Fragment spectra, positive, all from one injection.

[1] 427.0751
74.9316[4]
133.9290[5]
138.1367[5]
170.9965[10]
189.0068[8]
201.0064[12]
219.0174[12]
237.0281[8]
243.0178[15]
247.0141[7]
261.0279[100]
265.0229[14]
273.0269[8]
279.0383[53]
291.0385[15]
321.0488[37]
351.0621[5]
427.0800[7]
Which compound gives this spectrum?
Unassigned. RT 2.0 min.

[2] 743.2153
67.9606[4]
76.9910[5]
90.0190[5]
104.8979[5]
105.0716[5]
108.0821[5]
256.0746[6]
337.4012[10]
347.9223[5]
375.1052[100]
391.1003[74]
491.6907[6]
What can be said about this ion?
Unassigned. RT 2.9 min.

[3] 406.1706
85.0289[8] (C4H5O2+)
97.0290[2] (C5H5O2+)
123.0442[25] (C7H7O2+)
127.0390[3]
145.0497[5]
147.0445[2] (C9H7O2+)
149.0596[26] (C9H9O2+)
163.0749[8] (C10H11O2+)
173.0593[11] (C11H9O2+)
191.0701[63] (C11H11O3+)
209.0807[100] (C11H13O4+)
227.0914[17] (C11H15O5+)
285.9947[2]
Annotation?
Level 3: related to the [M+NH4]+ ion of Benzenepentanoic acid, beta-(hexopyranosyloxy)-, O=C(O)CC(CCc1ccccc1)OC1OC(CO)C(O)C(O)C1O, with +O2 (+31.9898 Da). Likely C17H24O10, observed as [M+NH4]+. Reads as two more oxygens. The link is tentative. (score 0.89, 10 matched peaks). RT 3.2 min.

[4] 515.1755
85.0287[2]
107.0494[45] (C7H7O+)
123.0443[1]
145.0497[1]
145.0648[1]
173.0596[44] (C11H9O2+)
191.0700[100] (C11H11O3+)
Best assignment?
Tentative composition C23H31O13+. RT 3.7 min.

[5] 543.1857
107.0494[52] (C7H7O+)
145.0646[15] (C10H9O+)
173.0595[48] (C11H9O2+)
191.0701[100] (C11H11O3+)
260.0780[5]
279.7310[5]
304.1872[5]
530.2734[6]
Annotation?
C28H31O11+ fits the precursor and fragments; [M+H]+ of C28H30O11. Structure not assigned. RT 3.7 min.

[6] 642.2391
85.0289[26] (C4H5O2+)
109.0287[14] (C6H5O2+)
127.0391[28] (C6H7O3+)
131.0496[33] (C9H7O+)
133.0284[11] (C8H5O2+)
137.0598[27] (C8H9O2+)
145.0495[9] (C6H9O4+)
151.0754[15] (C9H11O2+)
161.0595[100] (C10H9O2+)
163.0747[34] (C10H11O2+)
165.0548[15] (C9H9O3+)
179.0703[13] (C10H11O3+)
187.0752[11] (C12H11O2+)
191.0697[35] (C11H11O3+)
203.0690[17]
233.0815[12] (C13H13O4+)
257.0805[9] (C15H13O4+)
311.1286[13] (C19H19O4+)
Best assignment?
C29H40NO15+; most likely C29H36O15 as [M+NH4]+. No structure assigned. RT 4.1 min.

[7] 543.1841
123.0442[3] (C7H7O2+)
133.0648[32] (C9H9O+)
134.0677[3]
137.0598[17] (C8H9O2+)
138.0631[9]
163.0758[10] (C10H11O2+)
164.0788[6]
189.0542[7] (C11H9O3+)
193.0861[8] (C11H13O3+)
207.0638[8] (C9H12NaO4+)
295.1323[6]
296.1359[9]
327.1586[7]
328.1615[18]
337.1282[3] (C17H21O7+)
337.3456[3]
337.3813[3]
543.1835[100] (C26H32NaO11+ (precursor))
What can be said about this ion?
Composition C26H32NaO11+; not identified further. RT 4.2 min.

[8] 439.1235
69.0343[3]
82.8922[2]
85.0288[13] (C4H5O2+)
87.0084[4]
97.0288[10] (C5H5O2+)
99.0447[3]
105.0186[8] (C3H5O4+)
107.0493[21] (C7H7O+)
109.0287[7] (C6H5O2+)
127.0390[19] (C6H7O3+)
145.0495[10] (C6H9O4+)
147.0296[2]
159.0288[7] (C6H7O5+)
173.0597[100] (C11H9O2+)
191.0700[32] (C11H11O3+)
231.0505[3]
337.3447[3]
337.3920[2]
Annotation?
Composition C20H23O11+; not identified further. RT 4.3 min.

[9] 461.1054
213.0519[8] (C11H10NaO3+)
227.0530[5] (C8H12NaO6+)
375.1042[49] (C17H20NaO8+ loss of C3H2O3)
417.1153[94] (C19H22NaO9+ loss of CO2)
461.1055[100] (C20H22NaO11+ (precursor))
Which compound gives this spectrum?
C20H22NaO11+; most likely C20H22O11 as [M+Na]+. No structure assigned. RT 4.3 min.

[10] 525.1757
72.9797[2]
82.8826[3]
107.0495[5] (C7H7O+)
145.0647[10] (C10H9O+)
173.0598[100] (C11H9O2+)
191.0700[12] (C11H11O3+)
317.0989[4]
335.1133[3]
337.3232[4]
337.3592[6]
440.6900[3]
Annotation?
Composition C26H30NaO10+; not identified further. This ion alone may not settle the call. RT 4.4 min.

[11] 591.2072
69.0341[5] (C4H5O+)
81.0340[4]
85.0288[17] (C4H5O2+)
97.0288[5] (C5H5O2+)
105.0184[8] (C3H5O4+)
109.0286[10] (C6H5O2+)
127.0390[16] (C6H7O3+)
131.0495[5] (C9H7O+)
137.0596[42] (C8H9O2+)
145.0500[4]
159.0285[6] (C6H7O5+)
163.0752[48] (C10H11O2+)
175.0752[100] (C11H11O2+)
217.0854[19] (C13H13O3+)
325.1431[29] (C20H21O4+)
343.1530[13] (C20H23O5+)
367.1537[5] (C22H23O5+)
405.1167[4] (C20H21O9+)
What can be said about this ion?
Composition C29H35O13+; not identified further. RT 4.5 min.

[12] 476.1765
69.0344[10] (C4H5O+)
85.0288[83] (C4H5O2+)
87.0084[15] (C3H3O3+)
97.0286[28] (C5H5O2+)
105.0182[43] (C3H5O4+)
109.0287[25] (C6H5O2+)
127.0391[100] (C6H7O3+)
145.0497[69] (C6H9O4+)
159.0288[19] (C6H7O5+)
193.0853[32] (C11H13O3+)
213.0398[9] (C9H9O6+)
231.0491[36] (C9H11O7+)
235.0970[38] (C13H15O4+)
259.0946[8]
301.1064[15]
370.0498[8]
400.7436[8]
411.4977[8]
What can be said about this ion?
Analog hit: a known compound | Cc1cc(OC2OC(COC(=O)CC(=O)O)C(O)C(O)C2O)c(C(C)C)cc1O | [M+NH4]+ | delta +43.9898 | +CO2. That gives C20H26O12 ([M+NH4]+). The scaffold is a hypothesis. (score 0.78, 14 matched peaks). RT 4.6 min.

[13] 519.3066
72.9847[2]
80.9782[2]
84.0814[15] (C5H10N+)
110.0966[25] (C7H12N+)
119.8785[2]
137.0599[4]
155.1195[2]
294.2065[28] (C17H28NO3+)
311.1281[4]
363.2637[6] (C21H35N2O3+)
414.2271[12] (C24H32NO5+)
416.2367[3]
430.2234[3]
432.2374[74] (C24H34NO6+ loss of C4H9NO)
465.2749[3]
483.2829[10]
501.2957[100] (C28H41N2O6+ loss of H2O)
519.3069[13] (C28H43N2O7+ (precursor))
What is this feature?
Best formula C28H42N2O7 as [M+H]+; not identified further. RT 4.8 min.

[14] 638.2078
85.0289[12] (C4H5O2+)
97.0287[7] (C5H5O2+)
105.0186[4] (C3H5O4+)
109.0286[8] (C6H5O2+)
127.0393[16] (C6H7O3+)
137.0598[54] (C8H9O2+)
145.0496[12] (C6H9O4+)
265.0855[5] (C17H13O3+)
293.0808[13] (C18H13O4+)
297.1119[4] (C18H17O4+)
307.0959[15] (C19H15O4+)
309.1107[5]
325.1067[100] (C19H17O5+)
337.1069[17] (C20H17O5+)
343.1176[35] (C19H19O6+)
349.1072[10] (C21H17O5+)
355.1170[17] (C20H19O6+)
415.1162[10]
Which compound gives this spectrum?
C29H36NO15+; most likely C29H32O15 as [M+NH4]+. No structure assigned. RT 4.8 min.

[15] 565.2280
69.0342[4] (C4H5O+)
85.0287[12] (C4H5O2+)
105.0187[5] (C3H5O4+)
109.0286[7] (C6H5O2+)
125.0959[8] (C8H13O+)
127.0390[16] (C6H7O3+)
145.0499[6] (C6H9O4+)
159.0286[8] (C6H7O5+)
169.0645[6] (C12H9O+)
195.0806[6] (C14H11O+)
201.0907[5] (C13H13O2+)
209.0956[5] (C15H13O+)
211.1115[12] (C15H15O+)
213.0912[4] (C14H13O2+)
221.0956[9] (C16H13O+)
263.1427[22] (C19H19O+)
281.1539[32] (C19H21O2+)
299.1641[100] (C19H23O3+)
What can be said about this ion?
Composition C28H37O12+; not identified further. RT 4.9 min.

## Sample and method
Organism: Psilotum nudum
Mass spectrometer: Orbitrap Fusion
Material: stem
Setting: botanical garden, adult live plants
Dataset: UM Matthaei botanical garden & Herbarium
